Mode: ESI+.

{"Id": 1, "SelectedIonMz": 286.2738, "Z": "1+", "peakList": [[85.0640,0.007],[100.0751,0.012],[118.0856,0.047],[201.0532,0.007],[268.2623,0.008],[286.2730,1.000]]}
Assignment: Likely formula C17H35NO2 ([M+H]+, ion C17H36NO2+). Observed at 8.3 min.
Peak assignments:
- 286.2730 = C17H36NO2+ precursor
- 268.2623 = C17H34NO+ loss of H2O
- 118.0856 = C5H12NO2+ loss of C12H24
- 100.0751 = C5H10NO+ loss of C12H26O
- 85.0640 = C5H9O+
Chance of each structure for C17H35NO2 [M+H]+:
- DDAIP, CCCCCCCCCCCCOC(=O)C(C)N(C)C: 0.13
- something else: 0.87

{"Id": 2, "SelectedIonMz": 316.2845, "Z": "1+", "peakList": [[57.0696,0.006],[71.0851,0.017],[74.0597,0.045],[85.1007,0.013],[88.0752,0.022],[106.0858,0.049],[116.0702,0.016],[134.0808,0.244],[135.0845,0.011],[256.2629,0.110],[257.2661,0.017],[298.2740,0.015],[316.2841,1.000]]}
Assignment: Likely formula C18H37NO3 ([M+H]+, ion C18H38NO3+). Observed at 8.4 min.
Peak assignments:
- 316.2841 = C18H38NO3+ precursor
- 256.2629 = C16H34NO+ loss of C2H4O2
- 134.0808 = C5H12NO3+ loss of C13H26
- 116.0702 = C5H10NO2+
- 106.0858 = C4H12NO2+
- 88.0752 = C4H10NO+
- 85.1007 = C6H13+
- 74.0597 = C3H8NO+
- 71.0851 = C5H11+

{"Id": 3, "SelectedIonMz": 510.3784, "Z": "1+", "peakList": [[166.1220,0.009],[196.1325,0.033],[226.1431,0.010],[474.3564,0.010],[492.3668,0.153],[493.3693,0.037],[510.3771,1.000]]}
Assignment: The ion is C29H52NO6+. Observed at 8.7 min.
Peak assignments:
- 510.3771 = C29H52NO6+ precursor
- 492.3668 = C29H50NO5+ loss of H2O
- 474.3564 = C29H48NO4+ loss of 2 H2O
- 226.1431 = C12H20NO3+
- 196.1325 = C11H18NO2+
- 166.1220 = C10H16NO+
Chance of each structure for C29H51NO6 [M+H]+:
- CCCCCCCCCCCCCCCCCC1(C)OC(=O)C(CN2C(=O)CCC2C(=O)OC)C1O: 0.11
- CCCCCCCC(O)CCCCCCC(C(=O)O)C(O)CCC1(O)CC(CC2=CCN=C2)CC1O: 0.07
- something else: 0.82

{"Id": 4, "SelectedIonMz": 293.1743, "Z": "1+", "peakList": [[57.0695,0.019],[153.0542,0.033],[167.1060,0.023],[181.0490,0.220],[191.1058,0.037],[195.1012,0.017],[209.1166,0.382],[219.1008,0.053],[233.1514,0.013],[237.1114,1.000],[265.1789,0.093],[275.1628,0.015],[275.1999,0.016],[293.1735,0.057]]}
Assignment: Likely formula C17H24O4 ([M+H]+, ion C17H25O4+). Observed at 9.0 min.
Peak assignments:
- 293.1735 = C17H25O4+ precursor
- 265.1789 = C16H25O3+ loss of CO
- 237.1114 = C13H17O4+ loss of C4H8
- 219.1008 = C13H15O3+ loss of C4H10O
- 209.1166 = C12H17O3+ loss of C5H8O
- 181.0490 = C9H9O4+ loss of C8H16

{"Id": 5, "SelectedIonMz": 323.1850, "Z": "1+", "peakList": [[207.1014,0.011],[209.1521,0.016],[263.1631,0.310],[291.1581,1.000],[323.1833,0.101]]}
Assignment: Likely formula C18H26O5 ([M+H]+, ion C18H27O5+). Observed at 9.2 min.
Peak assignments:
- 323.1833 = C18H27O5+ precursor
- 291.1581 = C17H23O4+ loss of CH4O
- 263.1631 = C16H23O3+ loss of C2H4O2

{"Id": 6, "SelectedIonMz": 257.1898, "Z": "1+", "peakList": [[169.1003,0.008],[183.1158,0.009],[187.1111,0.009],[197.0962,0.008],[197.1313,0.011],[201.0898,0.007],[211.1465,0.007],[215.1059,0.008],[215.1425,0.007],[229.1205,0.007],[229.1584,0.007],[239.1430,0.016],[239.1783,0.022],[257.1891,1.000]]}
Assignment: The ion is C18H25O+. Observed at 9.4 min.
Peak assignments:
- 257.1891 = C18H25O+ precursor
- 239.1783 = C18H23+ loss of H2O
- 229.1584 = C16H21O+ loss of C2H4
- 215.1425 = C15H19O+ loss of C3H6
- 211.1465 = C16H19+ loss of C2H6O
- 197.1313 = C15H17+ loss of C3H8O
- 187.1111 = C13H15O+ loss of C5H10
- 183.1158 = C14H15+ loss of C4H10O
- 169.1003 = C13H13+ loss of C5H12O

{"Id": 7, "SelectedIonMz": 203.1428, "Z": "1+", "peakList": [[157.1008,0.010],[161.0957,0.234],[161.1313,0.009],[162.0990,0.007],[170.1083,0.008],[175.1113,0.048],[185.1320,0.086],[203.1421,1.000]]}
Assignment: The ion is C14H19O+. Observed at 9.4 min.
Peak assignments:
- 203.1421 = C14H19O+ precursor
- 185.1320 = C14H17+ loss of H2O
- 175.1113 = C12H15O+ loss of C2H4
- 161.0957 = C11H13O+ loss of C3H6
- 157.1008 = C12H13+ loss of C2H6O

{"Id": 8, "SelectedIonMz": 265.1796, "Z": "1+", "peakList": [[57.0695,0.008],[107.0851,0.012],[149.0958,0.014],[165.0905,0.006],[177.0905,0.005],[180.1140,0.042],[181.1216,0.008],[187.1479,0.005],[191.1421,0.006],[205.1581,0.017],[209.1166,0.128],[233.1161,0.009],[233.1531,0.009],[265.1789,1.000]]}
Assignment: The ion is C16H25O3+. Observed at 9.6 min.
Peak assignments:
- 265.1789 = C16H25O3+ precursor
- 233.1531 = C15H21O2+ loss of CH4O
- 209.1166 = C12H17O3+ loss of C4H8
- 205.1581 = C14H21O+ loss of C2H4O2
- 191.1421 = C13H19O+ loss of C3H6O2
- 187.1479 = C14H19+ loss of C2H6O3
- 181.1216 = C11H17O2+ loss of C5H8O
- 180.1140 = C11H16O2+•
- 177.0905 = C11H13O2+ loss of C5H12O
- 165.0905 = C10H13O2+ loss of C6H12O
- 149.0958 = C10H13O+ loss of C6H12O2
- 107.0851 = C8H11+ loss of C8H14O3
- 57.0695 = C4H9+

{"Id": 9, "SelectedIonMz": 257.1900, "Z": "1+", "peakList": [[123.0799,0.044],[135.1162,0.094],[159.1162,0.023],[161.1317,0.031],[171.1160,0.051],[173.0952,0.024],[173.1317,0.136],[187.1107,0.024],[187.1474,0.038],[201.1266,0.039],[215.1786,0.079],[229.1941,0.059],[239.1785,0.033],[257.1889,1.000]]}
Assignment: The ion is C18H25O+. Observed at 9.9 min.
Peak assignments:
- 257.1889 = C18H25O+ precursor
- 239.1785 = C18H23+ loss of H2O
- 229.1941 = C17H25+ loss of CO
- 215.1786 = C16H23+ loss of C2H2O
- 201.1266 = C14H17O+ loss of C4H8
- 187.1474 = C14H19+ loss of C4H6O
- 187.1107 = C13H15O+ loss of C5H10
- 173.1317 = C13H17+ loss of C5H8O
- 173.0952 = C12H13O+ loss of C6H12
- 171.1160 = C13H15+ loss of C5H10O
- 161.1317 = C12H17+ loss of C6H8O
- 159.1162 = C12H15+ loss of C6H10O
- 135.1162 = C10H15+ loss of C8H10O
- 123.0799 = C8H11O+ loss of C10H14

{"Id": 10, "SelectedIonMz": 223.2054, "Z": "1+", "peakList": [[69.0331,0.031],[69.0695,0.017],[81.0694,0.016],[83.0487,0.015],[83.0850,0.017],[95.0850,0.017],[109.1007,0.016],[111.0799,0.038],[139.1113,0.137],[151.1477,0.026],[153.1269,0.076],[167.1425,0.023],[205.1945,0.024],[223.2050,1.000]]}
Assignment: Likely formula C15H26O ([M+H]+, ion C15H27O+). Observed at 10.0 min.
Peak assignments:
- 223.2050 = C15H27O+ precursor
- 205.1945 = C15H25+ loss of H2O
- 167.1425 = C11H19O+ loss of C4H8
- 153.1269 = C10H17O+ loss of C5H10
- 151.1477 = C11H19+ loss of C4H8O
- 139.1113 = C9H15O+ loss of C6H12
- 111.0799 = C7H11O+ loss of C8H16
- 109.1007 = C8H13+ loss of C7H14O
- 95.0850 = C7H11+ loss of C8H16O
- 83.0850 = C6H11+ loss of C9H16O
- 83.0487 = C5H7O+ loss of C10H20
- 81.0694 = C6H9+ loss of C9H18O
- 69.0695 = C5H9+ loss of C10H18O
- 69.0331 = C4H5O+ loss of C11H22

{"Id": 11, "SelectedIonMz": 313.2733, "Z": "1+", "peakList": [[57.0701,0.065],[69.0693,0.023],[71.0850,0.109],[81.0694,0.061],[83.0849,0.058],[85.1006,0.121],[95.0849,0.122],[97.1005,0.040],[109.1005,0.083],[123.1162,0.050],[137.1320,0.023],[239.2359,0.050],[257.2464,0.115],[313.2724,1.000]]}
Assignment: The ion is C19H37O3+. Likely class: Glycerolipids. Observed at 10.0 min.
Peak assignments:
- 313.2724 = C19H37O3+ precursor
- 257.2464 = C16H33O2+ loss of C3H4O
- 239.2359 = C16H31O+ loss of C3H6O2
- 137.1320 = C10H17+ loss of C9H20O3
- 123.1162 = C9H15+ loss of C10H22O3
- 109.1005 = C8H13+
- 97.1005 = C7H13+
- 95.0849 = C7H11+
- 85.1006 = C6H13+
- 83.0849 = C6H11+
- 81.0694 = C6H9+
- 71.0850 = C5H11+
- 69.0693 = C5H9+
- 57.0701 = C4H9+

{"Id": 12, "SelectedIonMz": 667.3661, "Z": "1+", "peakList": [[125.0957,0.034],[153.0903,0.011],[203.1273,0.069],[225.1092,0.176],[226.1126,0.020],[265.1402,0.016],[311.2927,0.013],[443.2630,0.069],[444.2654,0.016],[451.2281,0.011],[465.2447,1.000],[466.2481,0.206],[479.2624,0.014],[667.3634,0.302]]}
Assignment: Likely formula C33H56O12 ([M+Na]+, ion C33H56NaO12+). Likely class: Glycerolipids. Observed at 10.2 min.
Peak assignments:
- 667.3634 = C33H56NaO12+ precursor
- 465.2447 = C23H38NaO8+
- 443.2630 = C23H39O8+
- 225.1092 = C10H18NaO4+
- 203.1273 = C10H19O4+
Chance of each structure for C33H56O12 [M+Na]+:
- COC(=O)CCCCCCCC(=O)OCC(COC(=O)CCCCCCCC(=O)OC)OC(=O)CCCCCCCC(=O)OC (in silico): 0.20
- something else: 0.80

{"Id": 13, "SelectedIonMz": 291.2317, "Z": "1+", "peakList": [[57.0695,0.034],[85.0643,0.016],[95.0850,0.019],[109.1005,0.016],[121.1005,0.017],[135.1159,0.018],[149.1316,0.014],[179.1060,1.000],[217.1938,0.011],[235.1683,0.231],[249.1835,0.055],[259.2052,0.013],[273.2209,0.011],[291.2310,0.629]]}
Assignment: The ion is C19H31O2+. Observed at 10.3 min.
Peak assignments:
- 291.2310 = C19H31O2+ precursor
- 249.1835 = C16H25O2+ loss of C3H6
- 235.1683 = C15H23O2+ loss of C4H8
- 179.1060 = C11H15O2+ loss of C8H16

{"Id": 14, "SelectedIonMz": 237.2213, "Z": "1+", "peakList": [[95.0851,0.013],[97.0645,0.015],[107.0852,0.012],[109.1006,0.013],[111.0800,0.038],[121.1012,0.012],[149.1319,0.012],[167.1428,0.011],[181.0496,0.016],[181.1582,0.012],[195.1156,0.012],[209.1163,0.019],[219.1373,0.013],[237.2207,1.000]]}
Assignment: Likely formula C16H28O ([M+H]+, ion C16H29O+). Observed at 10.5 min.
Peak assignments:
- 237.2207 = C16H29O+ precursor
- 181.1582 = C12H21O+ loss of C4H8
- 167.1428 = C11H19O+ loss of C5H10
- 149.1319 = C11H17+ loss of C5H12O
- 121.1012 = C9H13+ loss of C7H16O
- 111.0800 = C7H11O+ loss of C9H18
- 109.1006 = C8H13+ loss of C8H16O
- 107.0852 = C8H11+ loss of C8H18O
- 97.0645 = C6H9O+ loss of C10H20
- 95.0851 = C7H11+ loss of C9H18O

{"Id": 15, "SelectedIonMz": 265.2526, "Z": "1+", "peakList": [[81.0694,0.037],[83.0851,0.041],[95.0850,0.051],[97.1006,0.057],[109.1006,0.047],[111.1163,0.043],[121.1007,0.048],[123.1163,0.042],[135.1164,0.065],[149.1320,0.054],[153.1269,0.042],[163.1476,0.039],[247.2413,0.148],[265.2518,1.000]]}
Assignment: The ion is C18H33O+. Observed at 10.6 min.
Peak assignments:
- 265.2518 = C18H33O+ precursor
- 247.2413 = C18H31+ loss of H2O
- 163.1476 = C12H19+ loss of C6H14O
- 153.1269 = C10H17O+ loss of C8H16
- 149.1320 = C11H17+ loss of C7H16O
- 135.1164 = C10H15+ loss of C8H18O
- 123.1163 = C9H15+ loss of C9H18O
- 121.1007 = C9H13+ loss of C9H20O
- 111.1163 = C8H15+ loss of C10H18O
- 109.1006 = C8H13+ loss of C10H20O
- 97.1006 = C7H13+ loss of C11H20O
- 95.0850 = C7H11+ loss of C11H22O
- 83.0851 = C6H11+ loss of C12H22O
- 81.0694 = C6H9+ loss of C12H24O

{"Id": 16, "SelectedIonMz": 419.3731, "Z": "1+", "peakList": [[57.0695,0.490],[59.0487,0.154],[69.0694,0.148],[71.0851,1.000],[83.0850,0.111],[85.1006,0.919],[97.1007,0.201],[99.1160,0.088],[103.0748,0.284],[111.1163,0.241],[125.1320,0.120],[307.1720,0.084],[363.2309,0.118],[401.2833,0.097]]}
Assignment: Likely formula C24H50O5 ([M+H]+, ion C24H51O5+). Observed at 10.9 min.
Peak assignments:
- 125.1320 = C9H17+
- 111.1163 = C8H15+
- 103.0748 = C5H11O2+
- 99.1160 = C7H15+
- 97.1007 = C7H13+
- 85.1006 = C6H13+
- 83.0850 = C6H11+
- 71.0851 = C5H11+
- 69.0694 = C5H9+
- 59.0487 = C3H7O+
- 57.0695 = C4H9+
Chance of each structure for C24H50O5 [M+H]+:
- CCCCCCCCCCCCOCC(C)OCC(C)OCC(C)OCC(C)O: 0.09
- CCCCCCCCCCCCCOCC(C)OCC(C)OCC(C)OCCO (in silico): 0.03
- something else: 0.88

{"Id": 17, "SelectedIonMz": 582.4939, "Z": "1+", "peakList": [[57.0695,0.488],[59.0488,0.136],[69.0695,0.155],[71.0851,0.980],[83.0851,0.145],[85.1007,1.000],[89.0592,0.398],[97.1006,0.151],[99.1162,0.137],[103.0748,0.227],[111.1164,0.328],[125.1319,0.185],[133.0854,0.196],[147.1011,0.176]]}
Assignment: Likely formula C31H64O8 ([M+NH4]+, ion C31H68NO8+). Likely class: Organooxygen compounds. Observed at 10.9 min.
Peak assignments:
- 147.1011 = C7H15O3+
- 125.1319 = C9H17+
- 111.1164 = C8H15+
- 103.0748 = C5H11O2+
- 99.1162 = C7H15+
- 97.1006 = C7H13+
- 85.1007 = C6H13+
- 83.0851 = C6H11+
- 71.0851 = C5H11+
- 69.0695 = C5H9+
- 59.0488 = C3H7O+
- 57.0695 = C4H9+
Chance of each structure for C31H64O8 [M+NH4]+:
- CCCCCCCCCCCCCOCC(C)OCC(C)OCC(C)OCC(C)OCCOCCOCCO: 0.11
- CCCCCCCCCCCCCOCCOCC(C)OCC(C)OCC(C)OCC(C)OCCOCCO (in silico): 0.09
- something else: 0.80

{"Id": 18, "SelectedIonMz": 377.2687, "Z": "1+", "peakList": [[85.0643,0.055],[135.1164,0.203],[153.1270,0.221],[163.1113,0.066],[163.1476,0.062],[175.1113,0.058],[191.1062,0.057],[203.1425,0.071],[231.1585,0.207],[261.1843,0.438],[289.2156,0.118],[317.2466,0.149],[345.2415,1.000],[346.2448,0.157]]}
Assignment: Likely formula C23H36O4 ([M+H]+, ion C23H37O4+). Observed at 10.9 min.
Peak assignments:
- 345.2415 = C22H33O3+ loss of CH4O
- 317.2466 = C21H33O2+ loss of C2H4O2
- 289.2156 = C19H29O2+ loss of C4H8O2
- 261.1843 = C17H25O2+ loss of C6H12O2
- 231.1585 = C12H23O4+ loss of C11H14
- 203.1425 = C14H19O+ loss of C9H18O3
- 191.1062 = C12H15O2+ loss of C11H22O2
- 175.1113 = C12H15O+
- 163.1476 = C12H19+
- 163.1113 = C11H15O+
- 153.1270 = C10H17O+
- 135.1164 = C10H15+
- 85.0643 = C5H9O+

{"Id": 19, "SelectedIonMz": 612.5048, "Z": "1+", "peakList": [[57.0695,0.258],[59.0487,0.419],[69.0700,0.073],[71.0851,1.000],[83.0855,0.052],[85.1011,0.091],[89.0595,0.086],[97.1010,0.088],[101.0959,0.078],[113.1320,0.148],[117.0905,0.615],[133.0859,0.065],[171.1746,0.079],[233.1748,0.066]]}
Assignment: Likely formula C32H66O9 ([M+NH4]+, ion C32H70NO9+). Likely class: Organooxygen compounds. Observed at 11.0 min.
Peak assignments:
- 117.0905 = C6H13O2+
- 113.1320 = C8H17+
- 101.0959 = C6H13O+
- 97.1010 = C7H13+
- 85.1011 = C6H13+
- 83.0855 = C6H11+
- 71.0851 = C5H11+
- 69.0700 = C5H9+
- 59.0487 = C3H7O+
- 57.0695 = C4H9+
Chance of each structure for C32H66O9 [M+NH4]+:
- CCCCCCCCOCC(C)OCC(C)OCC(C)OCC(C)OCC(C)OCC(C)OCC(C)OCC(C)O (in silico): 0.11
- CCCCC(CC)COCC(C)OCC(C)OCC(C)OCC(C)OCC(C)OCC(C)OCC(C)OCC(C)O (in silico): 0.05
- something else: 0.84

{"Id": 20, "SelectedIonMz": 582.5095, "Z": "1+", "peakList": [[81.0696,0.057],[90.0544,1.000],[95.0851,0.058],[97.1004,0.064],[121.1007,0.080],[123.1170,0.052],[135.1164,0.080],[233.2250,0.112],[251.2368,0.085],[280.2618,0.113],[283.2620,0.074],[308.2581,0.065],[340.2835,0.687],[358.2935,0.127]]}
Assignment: Likely formula C35H67NO5 ([M+H]+, ion C35H68NO5+). Likely class: Carboxylic acids and derivatives. Observed at 11.1 min.
Peak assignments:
- 358.2935 = C20H40NO4+
- 340.2835 = C20H38NO3+
- 283.2620 = C18H35O2+
- 280.2618 = C18H34NO+
- 251.2368 = C17H31O+
- 233.2250 = C17H29+
- 135.1164 = C10H15+
- 123.1170 = C9H15+
- 121.1007 = C9H13+
- 97.1004 = C7H13+
- 95.0851 = C7H11+
- 90.0544 = C3H8NO2+
- 81.0696 = C6H9+
Chance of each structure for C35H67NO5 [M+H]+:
- COC(=O)CNC(=O)CC(CCCCCCCCCCCC(C)C)OC(=O)CCCCCCCCCCCC(C)C (in silico): 0.20
- something else: 0.80

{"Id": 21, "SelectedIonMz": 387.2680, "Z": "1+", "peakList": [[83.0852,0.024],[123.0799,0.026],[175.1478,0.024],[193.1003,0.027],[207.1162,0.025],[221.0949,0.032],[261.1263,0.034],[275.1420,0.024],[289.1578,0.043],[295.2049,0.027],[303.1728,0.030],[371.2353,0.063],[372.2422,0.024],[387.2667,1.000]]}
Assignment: The ion is best explained as C28H35O+. Observed at 11.3 min.
Peak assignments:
- 387.2667 = C28H35O+ precursor
- 372.2422 = C27H32O+•
- 371.2353 = C27H31O+ loss of CH4
- 303.1728 = C22H23O+ loss of C6H12
- 295.2049 = C21H27O+ loss of C7H8
- 289.1578 = C21H21O+ loss of C7H14
- 275.1420 = C20H19O+ loss of C8H16
- 261.1263 = C19H17O+ loss of C9H18
- 221.0949 = C16H13O+ loss of C12H22
- 207.1162 = C16H15+ loss of C12H20O
- 193.1003 = C15H13+ loss of C13H22O
- 175.1478 = C13H19+
- 123.0799 = C8H11O+
- 83.0852 = C6H11+

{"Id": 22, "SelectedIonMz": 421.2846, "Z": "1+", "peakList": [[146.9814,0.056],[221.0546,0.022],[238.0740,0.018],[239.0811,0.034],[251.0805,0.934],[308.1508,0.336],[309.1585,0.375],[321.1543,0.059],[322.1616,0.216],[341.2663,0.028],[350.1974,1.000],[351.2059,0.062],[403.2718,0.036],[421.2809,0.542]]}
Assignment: Likely formula C27H36N2O2 ([M+H]+, ion C27H37N2O2+). Observed at 11.8 min.
Peak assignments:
- 421.2809 = C27H37N2O2+ precursor
- 351.2059 = C22H27N2O2+ loss of C5H10
- 350.1974 = C22H26N2O2+•
- 309.1585 = C19H21N2O2+ loss of C8H16
- 308.1508 = C19H20N2O2+•
- 251.0805 = C15H11N2O2+ loss of C12H26
Chance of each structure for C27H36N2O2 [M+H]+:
- CCCCCCCCNc1ccc(NCCCCC)c2c1C(=O)c1ccccc1C2=O (in silico): 0.14
- 1-(2-ethylhexylamino)-4-(pentylamino)anthracene-9,10-dione, CCCCCNc1ccc(NCC(CC)CCCC)c2c1C(=O)c1ccccc1C2=O: 0.06
- CCCCC(CC)CNc1ccc(NCCC(C)C)c2c1C(=O)c1ccccc1C2=O: 0.04
- something else: 0.76

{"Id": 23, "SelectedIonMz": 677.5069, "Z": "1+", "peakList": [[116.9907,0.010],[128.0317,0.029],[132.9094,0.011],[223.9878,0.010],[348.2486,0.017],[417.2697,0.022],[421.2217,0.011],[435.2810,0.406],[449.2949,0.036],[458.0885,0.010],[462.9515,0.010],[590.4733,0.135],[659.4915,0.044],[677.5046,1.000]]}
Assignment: Likely formula C37H70N2O7 ([M+Na]+, ion C37H70N2NaO7+). Likely class: Carboxylic acids and derivatives. Observed at 12.8 min.
Peak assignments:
- 677.5046 = C37H70N2NaO7+ precursor
- 590.4733 = C34H65NNaO5+ loss of C3H5NO2
- 435.2810 = C22H40N2NaO5+
- 417.2697 = C22H38N2NaO4+
- 348.2486 = C19H35NNaO3+
- 128.0317 = C3H7NNaO3+
Chance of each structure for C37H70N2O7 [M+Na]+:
- CC(C)CCCCCCCCCCCC(=O)OC(CCCCCCCCCCCC(C)C)CC(=O)NCC(=O)NC(CO)C(=O)O: 0.45
- NAGlySer 15:0/17:0, CCCCCCCCCCCCCCC(=O)OC(CCCCCCCC)CCCCCCCC(=O)NCC(=O)NC(CO)C(=O)O: 0.11
- CCCC(C)CCCCCCCCCC(CC(=O)NCC(=O)NC(CO)C(=O)O)OC(=O)CCCCCCCCCCCC(C)C: 0.08
- CCCCCCCCCCCCCC(=O)OC(CCCCCCCCC)CCCCCCCC(=O)NCC(=O)NC(CO)C(=O)O: 0.04
- something else: 0.32

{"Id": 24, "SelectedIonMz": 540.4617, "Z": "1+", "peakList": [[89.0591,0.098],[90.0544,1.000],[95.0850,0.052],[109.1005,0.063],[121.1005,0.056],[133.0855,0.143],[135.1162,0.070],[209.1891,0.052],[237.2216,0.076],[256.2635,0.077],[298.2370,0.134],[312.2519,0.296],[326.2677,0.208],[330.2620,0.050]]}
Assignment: Likely formula C32H61NO5 ([M+H]+, ion C32H62NO5+). Likely class: Carboxylic acids and derivatives. Observed at 12.8 min.
Peak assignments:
- 330.2620 = C18H36NO4+
- 326.2677 = C19H36NO3+
- 312.2519 = C18H34NO3+
- 298.2370 = C17H32NO3+
- 209.1891 = C14H25O+
- 135.1162 = C10H15+
- 121.1005 = C9H13+
- 109.1005 = C8H13+
- 95.0850 = C7H11+
- 90.0544 = C3H8NO2+

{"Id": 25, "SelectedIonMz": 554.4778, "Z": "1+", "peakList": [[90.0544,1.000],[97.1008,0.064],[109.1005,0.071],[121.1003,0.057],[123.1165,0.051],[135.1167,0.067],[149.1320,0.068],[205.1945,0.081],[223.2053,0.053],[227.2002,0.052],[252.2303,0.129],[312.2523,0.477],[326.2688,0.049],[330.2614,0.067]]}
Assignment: Likely formula C33H63NO5 ([M+H]+, ion C33H64NO5+). Likely class: Carboxylic acids and derivatives. Observed at 13.2 min.
Peak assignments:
- 312.2523 = C18H34NO3+
- 252.2303 = C16H30NO+
- 227.2002 = C14H27O2+
- 223.2053 = C15H27O+
- 205.1945 = C15H25+
- 149.1320 = C11H17+
- 135.1167 = C10H15+
- 123.1165 = C9H15+
- 121.1003 = C9H13+
- 109.1005 = C8H13+
- 97.1008 = C7H13+
- 90.0544 = C3H8NO2+
Chance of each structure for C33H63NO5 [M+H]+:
- COC(=O)CNC(=O)CC(CCCCCCCCCC(C)C)OC(=O)CCCCCCCCCCCC(C)C (in silico): 0.21
- something else: 0.79

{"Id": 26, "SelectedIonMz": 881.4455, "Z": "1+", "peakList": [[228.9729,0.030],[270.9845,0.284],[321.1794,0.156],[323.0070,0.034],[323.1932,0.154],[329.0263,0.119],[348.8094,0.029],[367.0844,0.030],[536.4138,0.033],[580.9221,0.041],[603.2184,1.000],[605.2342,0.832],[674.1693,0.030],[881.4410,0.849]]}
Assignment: No confident match or formula. Observed at 13.2 min.

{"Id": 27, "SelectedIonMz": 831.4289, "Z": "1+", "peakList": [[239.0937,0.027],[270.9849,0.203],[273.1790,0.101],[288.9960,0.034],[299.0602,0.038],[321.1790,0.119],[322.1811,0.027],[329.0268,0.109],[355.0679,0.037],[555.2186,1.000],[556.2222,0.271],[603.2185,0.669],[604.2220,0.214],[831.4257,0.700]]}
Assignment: Unknown. Observed at 13.7 min.

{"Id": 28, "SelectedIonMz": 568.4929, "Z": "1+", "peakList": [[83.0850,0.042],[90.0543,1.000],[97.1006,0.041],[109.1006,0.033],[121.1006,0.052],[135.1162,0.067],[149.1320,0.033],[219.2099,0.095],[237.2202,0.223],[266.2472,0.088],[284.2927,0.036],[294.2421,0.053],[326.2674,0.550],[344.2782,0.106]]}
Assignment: The ion is C34H66NO5+. Likely class: Carboxylic acids and derivatives. Observed at 13.9 min.
Peak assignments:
- 344.2782 = C19H38NO4+
- 326.2674 = C19H36NO3+
- 294.2421 = C18H32NO2+
- 266.2472 = C17H32NO+
- 237.2202 = C16H29O+
- 219.2099 = C16H27+
- 135.1162 = C10H15+
- 121.1006 = C9H13+
- 97.1006 = C7H13+
- 90.0543 = C3H8NO2+
- 83.0850 = C6H11+

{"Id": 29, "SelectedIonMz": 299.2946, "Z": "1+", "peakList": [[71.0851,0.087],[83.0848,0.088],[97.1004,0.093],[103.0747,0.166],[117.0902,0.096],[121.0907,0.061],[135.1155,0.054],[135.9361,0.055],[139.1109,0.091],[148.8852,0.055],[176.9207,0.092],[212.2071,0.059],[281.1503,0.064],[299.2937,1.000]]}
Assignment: The ion is C19H39O2+. Observed at 15.3 min.
Peak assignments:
- 299.2937 = C19H39O2+ precursor
- 139.1109 = C9H15O+ loss of C10H24O
- 135.1155 = C10H15+ loss of C9H24O2
- 117.0902 = C6H13O2+ loss of C13H26
- 103.0747 = C5H11O2+ loss of C14H28
- 97.1004 = C7H13+
- 83.0848 = C6H11+
- 71.0851 = C5H11+
Chance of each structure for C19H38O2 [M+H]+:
- Methyl stearate, CCCCCCCCCCCCCCCCCC(=O)OC: 0.28
- pristanate, CC(C)CCCC(C)CCCC(C)CCCC(C)C(=O)O: 0.10
- 12-methyltridecyl pentanoate, CCCCC(=O)OCCCCCCCCCCCC(C)C: 0.07
- something else: 0.55

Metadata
Source given for the study: environmental samples
MS platform: LTQ Orbitrap Elite
Site: Border Field
Setting: surf zone
Extract: PPL solid-phase extraction
Material: seawater or river water
Latitude and longitude as deposited: 32.54 N, 117.13 W
Method: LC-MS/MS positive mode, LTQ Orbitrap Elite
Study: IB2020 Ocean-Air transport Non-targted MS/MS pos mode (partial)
